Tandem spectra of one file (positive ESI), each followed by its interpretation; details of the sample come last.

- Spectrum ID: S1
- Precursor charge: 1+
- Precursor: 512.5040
(70.066 9.21%) C4H8N+|(88.076 17.03%) C4H10NO+
(95.085 5.38%) C7H11+|(102.091 11.74%) C5H12NO+
(228.233 8.09%) C14H30NO+|(256.239 6.68%)
(256.264 68.16%) C16H34NO+|(283.263 67.09%) C18H35O2+
(494.460 5.51%)|(512.504 100.00%) precursor
$$$$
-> Ion formula C32H66NO3+; adduct and structure open. It comes off at 12.2 min.

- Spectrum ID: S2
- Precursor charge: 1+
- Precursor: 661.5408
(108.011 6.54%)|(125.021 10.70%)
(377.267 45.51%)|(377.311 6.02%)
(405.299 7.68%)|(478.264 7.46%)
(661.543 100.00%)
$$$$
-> No confident match or formula. It comes off at 12.3 min.

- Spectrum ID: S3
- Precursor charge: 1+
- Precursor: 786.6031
(86.097 18.98%) C5H12N+|(125.000 14.38%) C2H6O4P+
(184.074 100.00%) C5H15NO4P+
$$$$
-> Fragments are those of a phosphatidylcholine. Mass fits PC 36:2, C44H84NO8P, as [M+H]+. It comes off at 12.4 min.

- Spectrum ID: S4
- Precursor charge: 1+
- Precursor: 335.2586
(79.055 33.01%) C6H7+|(81.070 70.17%) C6H9+
(93.070 42.65%) C7H9+|(95.086 66.06%) C7H11+
(107.086 24.34%) C8H11+|(109.101 36.94%) C8H13+
(121.101 25.27%)|(123.117 14.75%) C9H15+
(135.117 19.97%)|(335.258 100.00%) precursor
$$$$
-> Ion formula C21H35O3+; adduct and structure open. It comes off at 12.4 min.

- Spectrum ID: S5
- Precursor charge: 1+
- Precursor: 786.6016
(86.097 18.05%) C5H12N+|(125.000 13.75%) C2H6O4P+
(184.074 100.00%) C5H15NO4P+
$$$$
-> Fragments are those of a phosphatidylcholine. Mass fits PC 36:2, C44H84NO8P, as [M+H]+. Only the total of carbons and double bonds is known. It comes off at 12.4 min.

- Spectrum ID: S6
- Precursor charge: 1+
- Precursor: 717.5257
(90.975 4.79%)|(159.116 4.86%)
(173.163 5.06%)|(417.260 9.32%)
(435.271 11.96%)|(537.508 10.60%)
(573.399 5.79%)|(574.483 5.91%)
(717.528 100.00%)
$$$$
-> No confident match or formula. It comes off at 12.4 min.

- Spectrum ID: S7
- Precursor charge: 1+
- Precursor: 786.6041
(86.097 22.80%) C5H12N+|(125.000 10.52%) C2H6O4P+
(184.073 100.00%) C5H15NO4P+|(786.603 2.81%) precursor
$$$$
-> Level 3: PC 36:2 | C44H84NO8P | [M+H]+. It comes off at 12.4 min.

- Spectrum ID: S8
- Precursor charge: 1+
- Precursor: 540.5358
(70.066 9.01%) C4H8N+|(71.086 5.66%) C5H11+
(88.076 15.89%) C4H10NO+|(102.091 13.32%) C5H12NO+
(121.065 5.61%) C8H9O+|(256.264 47.56%) C16H34NO+
(283.263 18.84%) C18H35O2+|(284.295 16.78%) C18H38NO+
(311.294 41.11%) C20H39O2+|(540.535 100.00%) precursor
$$$$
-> Ion formula C34H70NO3+; adduct and structure open. It comes off at 12.4 min.

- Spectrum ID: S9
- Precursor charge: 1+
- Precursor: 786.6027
(86.097 22.08%) C5H12N+|(104.107 2.18%)
(125.000 12.28%) C2H6O4P+|(184.074 100.00%) C5H15NO4P+
$$$$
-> [M+H]+ of PC 36:2, C44H84NO8P (rule-based lipid annotation). It comes off at 12.5 min.

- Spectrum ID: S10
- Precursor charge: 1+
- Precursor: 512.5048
(70.065 6.85%) C4H8N+|(85.101 5.69%) C6H13+
(88.076 18.20%) C4H10NO+|(102.092 16.99%) C5H12NO+
(228.233 4.73%) C14H30NO+|(256.264 66.31%) C16H34NO+
(274.275 5.04%) C16H36NO2+|(283.263 58.64%) C18H35O2+
(311.295 6.72%) C20H39O2+|(512.504 100.00%) precursor
$$$$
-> Ion formula C32H66NO3+; adduct and structure open. It comes off at 12.5 min.

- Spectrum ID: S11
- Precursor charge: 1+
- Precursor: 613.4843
(81.070 83.25%) C6H9+|(93.070 52.54%) C7H9+
(95.086 72.66%) C7H11+|(105.070 35.30%) C8H9+
(107.086 40.36%) C8H11+|(109.101 40.58%) C8H13+
(119.086 39.38%) C9H11+|(121.101 37.65%)
(133.101 36.52%)|(613.483 100.00%) precursor
$$$$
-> Ion C39H65O5+, likely [M+H]+ of C39H64O5; structure open. It comes off at 12.5 min.

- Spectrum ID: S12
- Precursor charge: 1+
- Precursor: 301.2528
(79.055 27.54%) C6H7+|(81.034 58.69%) C5H5O+
(81.070 32.40%) C6H9+|(91.054 15.97%) C7H7+
(93.070 14.37%) C7H9+|(95.049 100.00%) C6H7O+
(95.086 28.52%) C7H11+|(107.049 28.93%) C7H7O+
(121.101 15.64%)|(301.252 15.98%) precursor
$$$$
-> Ion formula C21H33O+; adduct and structure open. It comes off at 12.5 min.
Possible structures (probability): 44% 2-[(1E,8Z,11Z)-heptadeca-1,8,11-trienyl]furan, CCCCCC=CCC=CCCCCCC=Cc1ccco1 as [M+H]+ | 9% 1,4-Epoxy-16-hydroxyheneicos-1,3,12,14-tetraene, CCCCCC(O)C=CC=CCCCCCCCc1ccco1 as [M+H-H2O]+ | 47% none of these

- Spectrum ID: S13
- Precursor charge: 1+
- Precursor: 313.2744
(71.086 33.23%) C5H11+|(81.070 18.57%) C6H9+
(83.086 13.22%) C6H11+|(85.101 20.46%) C6H13+
(95.086 26.83%) C7H11+|(97.101 7.81%) C7H13+
(109.101 11.76%) C8H13+|(123.117 6.16%) C9H15+
(257.247 7.73%) C16H33O2+|(313.274 100.00%) precursor
$$$$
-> Ion formula C19H37O3+; adduct and structure open. It comes off at 12.7 min.

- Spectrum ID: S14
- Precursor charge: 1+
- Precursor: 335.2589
(79.055 25.63%) C6H7+|(81.070 64.31%) C6H9+
(93.070 37.92%) C7H9+|(95.086 60.69%) C7H11+
(107.086 27.76%) C8H11+|(109.101 27.49%) C8H13+
(119.086 14.82%) C9H11+|(121.101 21.96%)
(135.117 22.46%)|(335.258 100.00%) precursor
$$$$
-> Ion formula C21H35O3+; adduct and structure open. It comes off at 12.7 min.

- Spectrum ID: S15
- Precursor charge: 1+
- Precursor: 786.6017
(86.097 21.89%) C5H12N+|(117.091 2.21%)
(125.000 12.71%) C2H6O4P+|(148.004 2.15%)
(184.074 100.00%) C5H15NO4P+|(377.726 2.15%)
(489.025 2.05%)|(647.008 2.06%)
$$$$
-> Level 3: PC 36:2 | C44H84NO8P | [M+H]+. It comes off at 12.7 min.

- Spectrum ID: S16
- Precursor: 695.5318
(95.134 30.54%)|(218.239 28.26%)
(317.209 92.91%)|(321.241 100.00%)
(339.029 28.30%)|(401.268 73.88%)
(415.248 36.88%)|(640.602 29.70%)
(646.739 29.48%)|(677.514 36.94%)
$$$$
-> No annotation. It comes off at 12.7 min.

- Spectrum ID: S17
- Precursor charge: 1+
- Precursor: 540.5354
(88.076 14.09%) C4H10NO+|(101.978 5.54%)
(102.091 17.79%) C5H12NO+|(256.264 43.65%) C16H34NO+
(283.264 16.21%) C18H35O2+|(284.295 24.77%) C18H38NO+
(311.294 36.38%) C20H39O2+|(507.368 5.44%)
(522.527 7.82%)|(540.535 100.00%) precursor
$$$$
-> Ion formula C34H70NO3+; adduct and structure open. It comes off at 12.7 min.

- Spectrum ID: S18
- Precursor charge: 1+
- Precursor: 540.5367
(71.086 6.96%) C5H11+|(88.076 18.38%) C4H10NO+
(102.092 15.16%) C5H12NO+|(256.264 50.29%) C16H34NO+
(262.253 6.10%) C18H32N+|(283.262 22.99%)
(284.295 20.84%) C18H38NO+|(311.295 37.65%) C20H39O2+
(522.486 6.05%)|(540.536 100.00%) precursor
$$$$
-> Ion formula C34H70NO3+; adduct and structure open. It comes off at 12.8 min.

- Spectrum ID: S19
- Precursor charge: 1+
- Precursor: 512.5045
(70.066 7.97%) C4H8N+|(71.086 6.77%) C5H11+
(88.076 8.20%) C4H10NO+|(102.091 10.21%) C5H12NO+
(256.264 62.45%) C16H34NO+|(283.264 70.12%) C18H35O2+
(311.296 6.56%) C20H39O2+|(490.901 5.56%)
(512.504 100.00%) precursor
$$$$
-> Ion formula C32H66NO3+; adduct and structure open. It comes off at 12.9 min.

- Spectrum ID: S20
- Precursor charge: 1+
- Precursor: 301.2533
(79.055 24.80%) C6H7+|(81.034 83.54%) C5H5O+
(81.070 55.18%) C6H9+|(93.070 25.05%) C7H9+
(95.049 100.00%) C6H7O+|(95.086 56.84%) C7H11+
(107.049 31.52%) C7H7O+|(109.101 23.77%) C8H13+
(121.065 23.73%) C8H9O+|(301.253 51.95%) precursor
$$$$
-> Ion formula C21H33O+; adduct and structure open. It comes off at 13.0 min.
Possible structures (probability): 44% 2-[(1E,8Z,11Z)-heptadeca-1,8,11-trienyl]furan, CCCCCC=CCC=CCCCCCC=Cc1ccco1 as [M+H]+ | 9% 1,4-Epoxy-16-hydroxyheneicos-1,3,12,14-tetraene, CCCCCC(O)C=CC=CCCCCCCCc1ccco1 as [M+H-H2O]+ | 47% none of these

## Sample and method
The study covers: Homo sapiens, Solanum lycopersicum
Mass spectrometer: Q Exactive
This injection: method: C18-RTshift chromatography, positive mode, Q Exactive; extract: 70/30 methanol/water, SPE; group: mixture percent fecal 1_fecal 2_tomato_serum: 20_40_20_20; material: mixture of extracts
Study: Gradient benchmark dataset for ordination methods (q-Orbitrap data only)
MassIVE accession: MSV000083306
